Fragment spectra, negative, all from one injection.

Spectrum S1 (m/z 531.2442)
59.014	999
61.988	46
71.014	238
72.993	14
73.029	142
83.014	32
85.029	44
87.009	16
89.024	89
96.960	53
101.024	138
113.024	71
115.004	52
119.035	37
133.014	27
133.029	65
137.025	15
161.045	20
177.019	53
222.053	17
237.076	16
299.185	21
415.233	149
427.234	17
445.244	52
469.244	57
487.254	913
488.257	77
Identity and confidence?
Likely formula C25H40O12 ([M-H]-, ion C25H39O12-). Collision energy 27.5.
Fragment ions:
- 59.014 C2H3O2-
- 71.014 C3H3O2-
- 73.029 C3H5O2-
- 85.029 C4H5O2-
- 89.024 C3H5O3-
- 101.024 C4H5O3-
- 113.024 C5H5O3-
- 115.004 C4H3O4-
- 133.029 C8H5O2-
- 177.019 C9H5O4-
- 445.244 C22H37O9- loss of C3H2O3

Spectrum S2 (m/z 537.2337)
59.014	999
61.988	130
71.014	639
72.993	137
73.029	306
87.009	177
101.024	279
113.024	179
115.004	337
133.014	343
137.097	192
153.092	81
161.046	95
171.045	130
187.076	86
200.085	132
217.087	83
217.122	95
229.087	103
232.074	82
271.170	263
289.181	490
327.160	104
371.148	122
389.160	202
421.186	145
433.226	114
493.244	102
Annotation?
Composition C27H37O11-; not identified further. Collision energy 27.5.
Fragment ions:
- 59.014 C2H3O2-
- 71.014 C3H3O2-
- 72.993 C2HO3-
- 73.029 C3H5O2-
- 87.009 C3H3O3-
- 101.024 C4H5O3-
- 113.024 C5H5O3-
- 115.004 C4H3O4-
- 133.014 C4H5O5-
- 137.097 C9H13O-
- 153.092 C9H13O2-
- 161.046 C6H9O5-
- 171.045 C11H7O2-
- 187.076 C12H11O2-
- 200.085 C13H12O2-•
- 217.087 C13H13O3-
- 289.181 C18H25O3-
- 433.226 C24H33O7-
- 493.244 C26H37O9- loss of CO2

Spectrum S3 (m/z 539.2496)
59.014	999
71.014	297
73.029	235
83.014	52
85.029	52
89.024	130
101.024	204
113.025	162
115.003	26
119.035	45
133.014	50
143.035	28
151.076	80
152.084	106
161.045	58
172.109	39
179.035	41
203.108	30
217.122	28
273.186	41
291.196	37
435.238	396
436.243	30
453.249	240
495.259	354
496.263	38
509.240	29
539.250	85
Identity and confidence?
Likely formula C27H40O11 ([M-H]-, ion C27H39O11-). Likely class: Prenol lipids. Collision energy 27.5.
Fragment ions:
- 59.014 C2H3O2-
- 71.014 C3H3O2-
- 73.029 C3H5O2-
- 83.014 C4H3O2-
- 85.029 C4H5O2-
- 89.024 C3H5O3-
- 101.024 C4H5O3-
- 113.025 C5H5O3-
- 119.035 C4H7O4-
- 133.014 C4H5O5-
- 151.076 C9H11O2-
- 152.084 C9H12O2-•
- 161.045 C6H9O5-
- 179.035 C9H7O4-
- 273.186 C18H25O2-
- 539.250 precursor

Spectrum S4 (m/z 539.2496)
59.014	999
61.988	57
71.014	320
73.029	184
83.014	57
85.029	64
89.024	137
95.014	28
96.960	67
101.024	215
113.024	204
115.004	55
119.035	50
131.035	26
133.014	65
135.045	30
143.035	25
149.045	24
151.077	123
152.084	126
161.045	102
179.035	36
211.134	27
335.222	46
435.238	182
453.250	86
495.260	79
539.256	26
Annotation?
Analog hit: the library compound | C=C1C(OC2OC(CO)C(O)C(O)C2O)CC2C(C)(C)C(O)CCC2(C)C1CCC(C)=CCOC(=O)CC(=O)O | [M-H]- | delta -30.0470 | -C2H6. Ion C27H39O11-, neutral C27H40O11. The formula is firmer than the structure. Collision energy 27.5.
Fragment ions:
- 59.014 C2H3O2-
- 71.014 C3H3O2-
- 73.029 C3H5O2-
- 83.014 C4H3O2-
- 85.029 C4H5O2-
- 89.024 C3H5O3-
- 95.014 C5H3O2-
- 101.024 C4H5O3-
- 113.024 C5H5O3-
- 119.035 C4H7O4-
- 143.035 C6H7O4-
- 161.045 C6H9O5-
- 453.250 C24H37O8- loss of C3H2O3
- 539.256 precursor

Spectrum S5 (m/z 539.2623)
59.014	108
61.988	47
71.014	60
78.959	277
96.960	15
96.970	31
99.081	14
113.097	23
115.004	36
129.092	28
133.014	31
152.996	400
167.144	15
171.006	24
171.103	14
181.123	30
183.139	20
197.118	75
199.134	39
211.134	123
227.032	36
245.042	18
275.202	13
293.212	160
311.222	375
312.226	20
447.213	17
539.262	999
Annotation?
Composition C24H44O11P-; not identified further. Likely class: Glycerophospholipids. Collision energy 27.5.
Fragment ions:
- 59.014 C2H3O2-
- 71.014 C3H3O2-
- 78.959 O3P-
- 96.970 H2O4P-
- 113.097 C7H13O-
- 115.004 C4H3O4-
- 129.092 C7H13O2-
- 133.014 C4H5O5-
- 152.996 C3H6O5P-
- 171.006 C3H8O6P-
- 181.123 C11H17O2-
- 183.139 C11H19O2-
- 197.118 C11H17O3-
- 199.134 C11H19O3-
- 211.134 C12H19O3-
- 293.212 C18H29O3-
- 539.262 precursor

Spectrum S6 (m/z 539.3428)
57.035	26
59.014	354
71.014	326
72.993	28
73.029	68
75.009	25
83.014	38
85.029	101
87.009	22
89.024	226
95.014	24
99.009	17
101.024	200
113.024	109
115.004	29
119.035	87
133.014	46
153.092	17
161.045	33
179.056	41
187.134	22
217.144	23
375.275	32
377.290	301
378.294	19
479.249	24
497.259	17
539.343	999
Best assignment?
Likely formula C26H52O11 ([M-H]-, ion C26H51O11-). Likely class: Fatty Acyls. Collision energy 27.5.
Fragment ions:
- 57.035 C3H5O-
- 59.014 C2H3O2-
- 71.014 C3H3O2-
- 72.993 C2HO3-
- 73.029 C3H5O2-
- 75.009 C2H3O3-
- 83.014 C4H3O2-
- 85.029 C4H5O2-
- 87.009 C3H3O3-
- 89.024 C3H5O3-
- 95.014 C5H3O2-
- 99.009 C4H3O3-
- 101.024 C4H5O3-
- 113.024 C5H5O3-
- 115.004 C4H3O4-
- 119.035 C4H7O4-
- 133.014 C4H5O5-
- 153.092 C9H13O2-
- 161.045 C6H9O5-
- 187.134 C10H19O3-
- 217.144 C11H21O4-
- 539.343 precursor

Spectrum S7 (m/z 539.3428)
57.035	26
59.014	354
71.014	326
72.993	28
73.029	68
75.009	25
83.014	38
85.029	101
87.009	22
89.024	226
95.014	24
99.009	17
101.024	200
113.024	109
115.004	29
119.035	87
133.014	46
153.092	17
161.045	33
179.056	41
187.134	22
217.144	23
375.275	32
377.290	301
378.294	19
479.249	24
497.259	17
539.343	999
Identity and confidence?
Likely formula C26H52O11 ([M-H]-, ion C26H51O11-). Likely class: Fatty Acyls. Collision energy 27.5.
Fragment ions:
- 57.035 C3H5O-
- 59.014 C2H3O2-
- 71.014 C3H3O2-
- 72.993 C2HO3-
- 73.029 C3H5O2-
- 75.009 C2H3O3-
- 83.014 C4H3O2-
- 85.029 C4H5O2-
- 87.009 C3H3O3-
- 89.024 C3H5O3-
- 95.014 C5H3O2-
- 99.009 C4H3O3-
- 101.024 C4H5O3-
- 113.024 C5H5O3-
- 115.004 C4H3O4-
- 119.035 C4H7O4-
- 133.014 C4H5O5-
- 153.092 C9H13O2-
- 161.045 C6H9O5-
- 187.134 C10H19O3-
- 217.144 C11H21O4-
- 539.343 precursor

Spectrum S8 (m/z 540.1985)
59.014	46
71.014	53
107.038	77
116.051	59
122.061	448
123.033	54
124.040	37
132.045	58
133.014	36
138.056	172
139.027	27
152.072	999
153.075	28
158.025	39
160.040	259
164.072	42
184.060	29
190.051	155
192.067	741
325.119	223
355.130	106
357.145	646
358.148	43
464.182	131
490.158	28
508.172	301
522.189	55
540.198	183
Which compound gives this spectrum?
Likely formula C27H31N3O9 ([M-H]-, ion C27H30N3O9-). Collision energy 27.5.
Fragment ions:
- 59.014 C2H3O2-
- 71.014 C3H3O2-
- 116.051 C8H6N-
- 122.061 C7H8NO-
- 132.045 C8H6NO-
- 138.056 C7H8NO2-
- 152.072 C8H10NO2-
- 160.040 C9H6NO2-
- 164.072 C9H10NO2-
- 190.051 C10H8NO3-
- 192.067 C10H10NO3-
- 357.145 C16H23NO8-•
- 522.189 C27H28N3O8- loss of H2O
- 540.198 precursor

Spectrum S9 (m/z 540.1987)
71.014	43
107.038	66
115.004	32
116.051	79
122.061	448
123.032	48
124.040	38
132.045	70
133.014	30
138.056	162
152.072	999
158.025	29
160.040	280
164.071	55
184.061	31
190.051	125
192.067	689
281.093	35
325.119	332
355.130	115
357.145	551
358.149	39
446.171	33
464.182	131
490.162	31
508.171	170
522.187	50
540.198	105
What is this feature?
Likely formula C27H31N3O9 ([M-H]-, ion C27H30N3O9-). Collision energy 27.5.
Fragment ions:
- 71.014 C3H3O2-
- 116.051 C8H6N-
- 122.061 C7H8NO-
- 132.045 C8H6NO-
- 138.056 C7H8NO2-
- 152.072 C8H10NO2-
- 160.040 C9H6NO2-
- 164.071 C9H10NO2-
- 190.051 C10H8NO3-
- 192.067 C10H10NO3-
- 355.130 C19H19N2O5-
- 540.198 precursor

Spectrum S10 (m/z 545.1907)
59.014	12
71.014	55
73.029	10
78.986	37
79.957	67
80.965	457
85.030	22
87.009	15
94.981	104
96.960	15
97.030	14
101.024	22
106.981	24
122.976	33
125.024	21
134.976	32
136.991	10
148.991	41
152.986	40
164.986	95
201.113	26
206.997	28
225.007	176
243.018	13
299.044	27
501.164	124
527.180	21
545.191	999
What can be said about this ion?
Likely formula C21H38O14S ([M-H]-, ion C21H37O14S-). Collision energy 27.5.
Fragment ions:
- 71.014 C3H3O2-
- 78.986 CH3O2S-
- 80.965 HO3S-
- 85.030 C4H5O2-
- 94.981 CH3O3S-
- 101.024 C4H5O3-
- 106.981 C2H3O3S-
- 122.976 C2H3O4S-
- 125.024 C6H5O3-
- 134.976 C3H3O4S-
- 148.991 C4H5O4S-
- 152.986 C3H5O5S-
- 164.986 C4H5O5S-
- 201.113 C10H17O4-
- 206.997 C6H7O6S-
- 225.007 C6H9O7S-
- 299.044 C9H15O9S-
- 527.180 C21H35O13S- loss of H2O
- 545.191 precursor

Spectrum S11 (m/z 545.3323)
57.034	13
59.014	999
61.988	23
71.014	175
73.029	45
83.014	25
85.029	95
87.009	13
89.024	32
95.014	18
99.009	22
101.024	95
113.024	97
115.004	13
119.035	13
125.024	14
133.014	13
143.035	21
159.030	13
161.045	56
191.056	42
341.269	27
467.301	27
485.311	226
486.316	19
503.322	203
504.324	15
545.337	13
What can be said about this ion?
Composition C28H49O10-; not identified further. Collision energy 27.5.
Fragment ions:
- 59.014 C2H3O2-
- 71.014 C3H3O2-
- 73.029 C3H5O2-
- 85.029 C4H5O2-
- 101.024 C4H5O3-
- 113.024 C5H5O3-
- 161.045 C6H9O5-
- 191.056 C7H11O6-
- 545.337 precursor

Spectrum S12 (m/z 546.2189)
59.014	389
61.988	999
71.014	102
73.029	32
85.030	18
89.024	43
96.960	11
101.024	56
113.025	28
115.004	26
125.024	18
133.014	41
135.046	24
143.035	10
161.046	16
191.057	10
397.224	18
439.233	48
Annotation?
Tentative composition C24H36NO13-. Collision energy 27.5.
Fragment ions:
- 59.014 C2H3O2-
- 71.014 C3H3O2-
- 89.024 C3H5O3-
- 101.024 C4H5O3-
- 133.014 C4H5O5-

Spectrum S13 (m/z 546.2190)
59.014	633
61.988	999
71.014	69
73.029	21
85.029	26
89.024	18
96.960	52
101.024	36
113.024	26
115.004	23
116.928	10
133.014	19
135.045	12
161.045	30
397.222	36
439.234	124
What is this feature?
Tentative composition C24H36NO13-. Collision energy 27.5.
Fragment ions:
- 59.014 C2H3O2-
- 71.014 C3H3O2-
- 439.234 C23H35O8-

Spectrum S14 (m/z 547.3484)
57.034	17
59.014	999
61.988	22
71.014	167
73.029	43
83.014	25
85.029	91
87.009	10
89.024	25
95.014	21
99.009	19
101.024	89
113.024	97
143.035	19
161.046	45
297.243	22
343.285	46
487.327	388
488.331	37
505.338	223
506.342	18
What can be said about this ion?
Composition C28H51O10-; not identified further. Collision energy 27.5.
Fragment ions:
- 59.014 C2H3O2-
- 71.014 C3H3O2-
- 73.029 C3H5O2-
- 85.029 C4H5O2-
- 101.024 C4H5O3-
- 113.024 C5H5O3-
- 161.046 C6H9O5-
- 505.338 C26H49O9- loss of C2H2O

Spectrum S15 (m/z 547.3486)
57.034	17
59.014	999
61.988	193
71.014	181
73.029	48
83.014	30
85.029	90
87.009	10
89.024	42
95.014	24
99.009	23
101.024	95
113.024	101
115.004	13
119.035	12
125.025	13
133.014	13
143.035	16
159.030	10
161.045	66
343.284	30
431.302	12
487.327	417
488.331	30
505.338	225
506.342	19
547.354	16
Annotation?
Composition C28H51O10-; not identified further. Collision energy 27.5.
Fragment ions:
- 59.014 C2H3O2-
- 71.014 C3H3O2-
- 73.029 C3H5O2-
- 85.029 C4H5O2-
- 89.024 C3H5O3-
- 101.024 C4H5O3-
- 113.024 C5H5O3-
- 161.045 C6H9O5-
- 547.354 precursor

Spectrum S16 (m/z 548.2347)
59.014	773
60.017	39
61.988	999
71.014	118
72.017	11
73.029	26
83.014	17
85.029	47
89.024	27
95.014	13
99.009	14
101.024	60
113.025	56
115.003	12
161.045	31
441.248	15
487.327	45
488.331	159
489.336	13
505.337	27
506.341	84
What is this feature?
Tentative composition C24H38NO13-. Collision energy 27.5.
Fragment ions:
- 59.014 C2H3O2-
- 71.014 C3H3O2-
- 85.029 C4H5O2-
- 101.024 C4H5O3-
- 113.025 C5H5O3-

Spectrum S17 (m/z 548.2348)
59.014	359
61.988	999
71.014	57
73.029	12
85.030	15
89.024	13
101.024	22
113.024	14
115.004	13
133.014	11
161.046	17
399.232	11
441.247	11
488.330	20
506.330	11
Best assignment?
Tentative composition C24H38NO13-. Collision energy 27.5.
Fragment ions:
- 59.014 C2H3O2-
- 71.014 C3H3O2-

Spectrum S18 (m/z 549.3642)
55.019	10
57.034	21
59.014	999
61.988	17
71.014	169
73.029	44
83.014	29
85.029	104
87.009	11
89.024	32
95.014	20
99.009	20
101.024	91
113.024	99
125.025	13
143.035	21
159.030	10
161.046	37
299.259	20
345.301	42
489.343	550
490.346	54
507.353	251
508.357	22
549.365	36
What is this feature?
Composition C28H53O10-; not identified further. Collision energy 27.5.
Fragment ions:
- 59.014 C2H3O2-
- 71.014 C3H3O2-
- 73.029 C3H5O2-
- 85.029 C4H5O2-
- 101.024 C4H5O3-
- 113.024 C5H5O3-
- 549.365 precursor

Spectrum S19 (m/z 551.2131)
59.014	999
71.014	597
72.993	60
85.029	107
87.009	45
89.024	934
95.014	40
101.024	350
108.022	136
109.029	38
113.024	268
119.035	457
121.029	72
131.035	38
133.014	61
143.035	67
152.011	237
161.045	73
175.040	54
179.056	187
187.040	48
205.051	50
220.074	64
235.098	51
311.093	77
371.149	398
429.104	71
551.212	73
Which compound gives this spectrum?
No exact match. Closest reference: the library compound, CC(C)=CCc1cc(OC2OC(CO)C(O)C(O)C2O)cc(CC=C(C)C)c1C(O)C(=O)O ([M-H]- 465.2130), shifted by +86.0004 (+C3H2O3). Ion C27H35O12-, neutral C27H36O12. The formula is firmer than the structure. Collision energy 27.5.
Fragment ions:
- 59.014 C2H3O2-
- 71.014 C3H3O2-
- 72.993 C2HO3-
- 85.029 C4H5O2-
- 89.024 C3H5O3-
- 95.014 C5H3O2-
- 101.024 C4H5O3-
- 113.024 C5H5O3-
- 119.035 C4H7O4-
- 131.035 C5H7O4-
- 143.035 C6H7O4-
- 179.056 C6H11O6-
- 551.212 precursor

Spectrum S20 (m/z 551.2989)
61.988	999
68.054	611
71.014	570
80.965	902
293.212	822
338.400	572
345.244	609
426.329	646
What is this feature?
No confident match or formula. Collision energy 27.5.

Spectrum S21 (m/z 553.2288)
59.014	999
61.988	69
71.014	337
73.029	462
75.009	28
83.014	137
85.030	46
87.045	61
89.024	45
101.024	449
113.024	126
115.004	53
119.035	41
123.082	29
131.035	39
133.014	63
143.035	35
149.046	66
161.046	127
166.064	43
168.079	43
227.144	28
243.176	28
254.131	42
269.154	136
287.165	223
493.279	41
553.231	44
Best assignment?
Likely formula C27H38O12 ([M-H]-, ion C27H37O12-). Collision energy 27.5.
Possible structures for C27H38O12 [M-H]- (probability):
- CC(=O)OCC1OC(OC2CCC34OC(=O)C2(C)C3C(C(=O)O)C23CC(CCC24)C(C)(O)C3)C(O)C(O)C1O (in silico): 13%
- Cc1cc(=O)c(OC2OC(COC(=O)CC(C)(O)CC(=O)O)C(O)C(O)C2O)cc2c1CC(C(C)(C)O)CC2: 8%
- other: 79%
Fragment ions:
- 59.014 C2H3O2-
- 71.014 C3H3O2-
- 73.029 C3H5O2-
- 83.014 C4H3O2-
- 85.030 C4H5O2-
- 87.045 C4H7O2-
- 89.024 C3H5O3-
- 101.024 C4H5O3-
- 113.024 C5H5O3-
- 115.004 C4H3O4-
- 119.035 C4H7O4-
- 133.014 C4H5O5-
- 149.046 C5H9O5-
- 161.046 C6H9O5-
- 553.231 precursor

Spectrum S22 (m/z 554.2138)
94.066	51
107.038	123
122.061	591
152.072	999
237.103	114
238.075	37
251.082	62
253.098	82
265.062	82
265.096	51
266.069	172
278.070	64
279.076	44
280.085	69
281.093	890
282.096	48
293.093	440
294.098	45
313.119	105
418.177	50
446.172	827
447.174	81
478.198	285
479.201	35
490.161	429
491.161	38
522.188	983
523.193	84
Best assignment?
Likely formula C28H33N3O9 ([M-H]-, ion C28H32N3O9-). Collision energy 27.5.
Fragment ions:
- 94.066 C6H8N-
- 107.038 C6H5NO-•
- 122.061 C7H8NO-
- 152.072 C8H10NO2-
- 237.103 C15H13N2O-
- 265.062 C15H9N2O3-
- 266.069 C15H10N2O3-•
- 293.093 C17H13N2O3-
- 313.119 C17H17N2O4-
- 418.177 C24H24N3O4-
- 446.172 C22H26N2O8-•
- 478.198 C26H28N3O6- loss of C2H4O3

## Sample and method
Species named by the depositors: Solanum nigrum
Mass spectrometer: Q Exactive
Study: Reference metabolome of Solanum nigrum, several tissues, redundant spectra removed
